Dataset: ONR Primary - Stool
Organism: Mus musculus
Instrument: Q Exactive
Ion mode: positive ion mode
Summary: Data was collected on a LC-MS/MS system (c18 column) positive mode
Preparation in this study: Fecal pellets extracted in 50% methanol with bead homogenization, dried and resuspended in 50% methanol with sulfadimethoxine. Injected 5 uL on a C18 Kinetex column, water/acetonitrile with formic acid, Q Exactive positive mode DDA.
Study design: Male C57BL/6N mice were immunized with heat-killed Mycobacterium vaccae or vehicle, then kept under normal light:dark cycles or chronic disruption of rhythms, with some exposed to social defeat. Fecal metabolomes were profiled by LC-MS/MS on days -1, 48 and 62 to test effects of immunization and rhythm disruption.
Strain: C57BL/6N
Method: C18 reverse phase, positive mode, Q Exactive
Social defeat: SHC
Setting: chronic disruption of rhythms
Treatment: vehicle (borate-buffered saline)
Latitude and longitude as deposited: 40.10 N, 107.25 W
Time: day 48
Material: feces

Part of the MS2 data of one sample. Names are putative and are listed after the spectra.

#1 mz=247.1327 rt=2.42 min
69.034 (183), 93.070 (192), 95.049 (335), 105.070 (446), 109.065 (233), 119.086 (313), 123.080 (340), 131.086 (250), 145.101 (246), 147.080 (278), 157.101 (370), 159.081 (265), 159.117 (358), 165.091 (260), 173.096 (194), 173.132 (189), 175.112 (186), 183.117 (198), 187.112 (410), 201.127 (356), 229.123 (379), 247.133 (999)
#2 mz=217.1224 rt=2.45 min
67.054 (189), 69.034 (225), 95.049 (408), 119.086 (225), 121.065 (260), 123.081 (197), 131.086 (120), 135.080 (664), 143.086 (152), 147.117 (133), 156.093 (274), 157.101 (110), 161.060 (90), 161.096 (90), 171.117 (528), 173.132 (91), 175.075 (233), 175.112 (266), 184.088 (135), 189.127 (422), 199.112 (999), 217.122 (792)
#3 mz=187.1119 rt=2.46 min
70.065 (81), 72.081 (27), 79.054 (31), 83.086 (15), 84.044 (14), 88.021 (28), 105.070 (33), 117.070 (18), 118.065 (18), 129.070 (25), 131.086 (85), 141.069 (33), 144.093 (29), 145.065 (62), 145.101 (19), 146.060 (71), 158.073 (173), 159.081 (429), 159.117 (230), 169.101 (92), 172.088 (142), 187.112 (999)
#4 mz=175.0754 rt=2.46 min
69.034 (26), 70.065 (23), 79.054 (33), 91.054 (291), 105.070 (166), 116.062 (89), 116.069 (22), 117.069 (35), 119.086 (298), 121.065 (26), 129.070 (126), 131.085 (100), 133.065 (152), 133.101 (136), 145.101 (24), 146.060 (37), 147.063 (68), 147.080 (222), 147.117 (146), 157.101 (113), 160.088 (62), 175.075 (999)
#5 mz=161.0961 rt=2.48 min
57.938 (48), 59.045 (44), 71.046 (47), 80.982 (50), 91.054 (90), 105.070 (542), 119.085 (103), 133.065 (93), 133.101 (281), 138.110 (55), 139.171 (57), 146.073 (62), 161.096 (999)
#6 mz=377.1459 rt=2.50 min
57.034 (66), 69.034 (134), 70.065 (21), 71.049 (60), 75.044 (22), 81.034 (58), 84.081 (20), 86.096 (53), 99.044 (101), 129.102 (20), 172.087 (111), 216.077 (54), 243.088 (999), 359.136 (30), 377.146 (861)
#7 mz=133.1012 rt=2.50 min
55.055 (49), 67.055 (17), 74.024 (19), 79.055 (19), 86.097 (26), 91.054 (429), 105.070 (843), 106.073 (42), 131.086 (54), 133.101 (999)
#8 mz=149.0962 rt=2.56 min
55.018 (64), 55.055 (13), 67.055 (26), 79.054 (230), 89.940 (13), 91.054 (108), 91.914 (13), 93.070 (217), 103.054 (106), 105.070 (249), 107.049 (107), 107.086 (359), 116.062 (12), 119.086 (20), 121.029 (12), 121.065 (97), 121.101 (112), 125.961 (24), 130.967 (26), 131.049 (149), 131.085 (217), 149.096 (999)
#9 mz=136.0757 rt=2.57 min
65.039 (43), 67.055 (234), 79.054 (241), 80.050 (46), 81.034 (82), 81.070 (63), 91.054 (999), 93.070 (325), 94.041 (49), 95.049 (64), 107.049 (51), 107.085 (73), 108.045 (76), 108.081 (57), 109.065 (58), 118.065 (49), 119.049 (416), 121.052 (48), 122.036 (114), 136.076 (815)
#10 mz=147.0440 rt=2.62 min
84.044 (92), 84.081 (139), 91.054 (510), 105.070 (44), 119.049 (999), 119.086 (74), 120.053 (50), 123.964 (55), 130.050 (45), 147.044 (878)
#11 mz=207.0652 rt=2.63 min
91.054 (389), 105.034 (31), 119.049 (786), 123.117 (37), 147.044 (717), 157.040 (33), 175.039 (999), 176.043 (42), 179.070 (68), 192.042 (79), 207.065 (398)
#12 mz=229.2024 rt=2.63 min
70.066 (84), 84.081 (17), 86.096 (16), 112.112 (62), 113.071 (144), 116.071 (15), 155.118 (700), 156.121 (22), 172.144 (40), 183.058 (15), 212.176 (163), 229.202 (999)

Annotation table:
1 (247.1327): Ion formula C15H19O3+; adduct and structure open.
Annotated peaks: 69.034 = C4H5O+ | 93.070 = C7H9+ | 95.049 = C6H7O+ | 105.070 = C8H9+ | 109.065 = C7H9O+ | 119.086 = C9H11+ | 123.080 = C8H11O+ | 131.086 = C10H11+ | 145.101 = C11H13+ | 147.080 = C10H11O+ | 157.101 = C12H13+ | 159.081 = C11H11O+ | 159.117 = C12H15+ | 165.091 = C10H13O2+ | 173.096 = C12H13O+ | 173.132 = C13H17+ | 175.112 = C12H15O+ | 183.117 = C14H15+ | 187.112 = C13H15O+ | 201.127 = C14H17O+ | 229.123 = C15H17O2+ | 247.133 = precursor
2 (217.1224): Ion formula C14H17O2+; adduct and structure open.
Annotated peaks: 67.054 = C5H7+ | 69.034 = C4H5O+ | 95.049 = C6H7O+ | 119.086 = C9H11+ | 121.065 = C8H9O+ | 123.081 = C8H11O+ | 131.086 = C10H11+ | 135.080 = C9H11O+ | 143.086 = C11H11+ | 147.117 = C11H15+ | 156.093 = C12H12+• | 157.101 = C12H13+ | 161.060 = C10H9O2+ | 161.096 = C11H13O+ | 171.117 = C13H15+ | 173.132 = C13H17+ | 175.075 = C11H11O2+ | 175.112 = C12H15O+ | 184.088 = C13H12O+• | 189.127 = C13H17O+ | 199.112 = C14H15O+ | 217.122 = precursor
3 (187.1119): The ion is best explained as C13H15O+. May be an in-source fragment of 1.
Annotated peaks: 79.054 = C6H7+ | 105.070 = C8H9+ | 117.070 = C9H9+ | 129.070 = C10H9+ | 131.086 = C10H11+ | 141.069 = C11H9+ | 145.065 = C10H9O+ | 145.101 = C11H13+ | 158.073 = C11H10O+• | 159.081 = C11H11O+ | 159.117 = C12H15+ | 169.101 = C13H13+ | 172.088 = C12H12O+• | 187.112 = precursor
4 (175.0754): Ion formula C11H11O2+; adduct and structure open.
Annotated peaks: 69.034 = C4H5O+ | 79.054 = C6H7+ | 91.054 = C7H7+ | 105.070 = C8H9+ | 116.062 = C9H8+• | 117.069 = C9H9+ | 119.086 = C9H11+ | 121.065 = C8H9O+ | 129.070 = C10H9+ | 131.085 = C10H11+ | 133.065 = C9H9O+ | 147.080 = C10H11O+ | 175.075 = precursor
5 (161.0961): Ion formula C11H13O+; adduct and structure open.
Annotated peaks: 91.054 = C7H7+ | 105.070 = C8H9+ | 119.085 = C9H11+ | 133.065 = C9H9O+ | 133.101 = C10H13+ | 146.073 = C10H10O+• | 161.096 = precursor
6 (377.1459): Neutral formula C17H20N4O6 ([M+H]+); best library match Riboflavin, SMILES O=c1nc(O)c2nc3cc(C)c(C)cc3n(CC(O)C(O)C(O)CO)c-2n1.
Annotated peaks: 57.034 = C3H5O+ | 69.034 = C4H5O+ | 71.049 = C4H7O+ | 75.044 = C3H7O2+ | 81.034 = C5H5O+ | 99.044 = C5H7O2+ | 172.087 = C10H10N3+ | 216.077 = C11H10N3O2+ | 243.088 = C12H11N4O2+ | 359.136 = C17H19N4O5+ | 377.146 = precursor
7 (133.1012): Ion formula C10H13+; adduct and structure open.
Annotated peaks: 55.055 = C4H7+ | 91.054 = C7H7+ | 105.070 = C8H9+ | 133.101 = precursor
8 (149.0962): Ion formula C10H13O+; adduct and structure open.
Annotated peaks: 55.018 = C3H3O+ | 67.055 = C5H7+ | 79.054 = C6H7+ | 91.054 = C7H7+ | 93.070 = C7H9+ | 103.054 = C8H7+ | 105.070 = C8H9+ | 107.049 = C7H7O+ | 107.086 = C8H11+ | 119.086 = C9H11+ | 121.065 = C8H9O+ | 121.101 = C9H13+ | 131.085 = C10H11+ | 149.096 = precursor
9 (136.0757): Ion formula C8H10NO+; adduct and structure open.
Annotated peaks: 65.039 = C5H5+ | 67.055 = C5H7+ | 79.054 = C6H7+ | 80.050 = C5H6N+ | 81.034 = C5H5O+ | 81.070 = C6H9+ | 91.054 = C7H7+ | 93.070 = C7H9+ | 95.049 = C6H7O+ | 107.049 = C7H7O+ | 108.045 = C6H6NO+ | 108.081 = C7H10N+ | 109.065 = C7H9O+ | 118.065 = C8H8N+ | 119.049 = C8H7O+ | 136.076 = precursor
10 (147.0440): The ion is best explained as C9H7O2+. Co-elutes with 11, which gives this ion as a fragment: possibly formed in the source.
Annotated peaks: 91.054 = C7H7+ | 119.049 = C8H7O+ | 147.044 = precursor
11 (207.0652): Ion formula C11H11O4+; adduct and structure open.
Annotated peaks: 91.054 = C7H7+ | 119.049 = C8H7O+ | 147.044 = C9H7O2+ | 175.039 = C10H7O3+ | 179.070 = C10H11O3+ | 207.065 = precursor
12 (229.2024): C11H25N4O+; most likely C11H24N4O as [M+H]+. No structure assigned.
Possible structures for C11H24N4O [M+H]+ (probability): NCCCNCCCCN1CCCNC1=O (in silico): 0.15 | N-(3-aminopropyl)-N'-(3-isocyanatopropyl)butane-1,4-diamine, NCCCNCCCCNCCCN=C=O: 0.03 | something else: 0.82
Annotated peaks: 70.066 = C4H8N+ | 112.112 = C7H14N+ | 113.071 = C5H9N2O+ | 155.118 = C8H15N2O+ | 172.144 = C8H18N3O+ | 212.176 = C11H22N3O+ | 229.202 = precursor
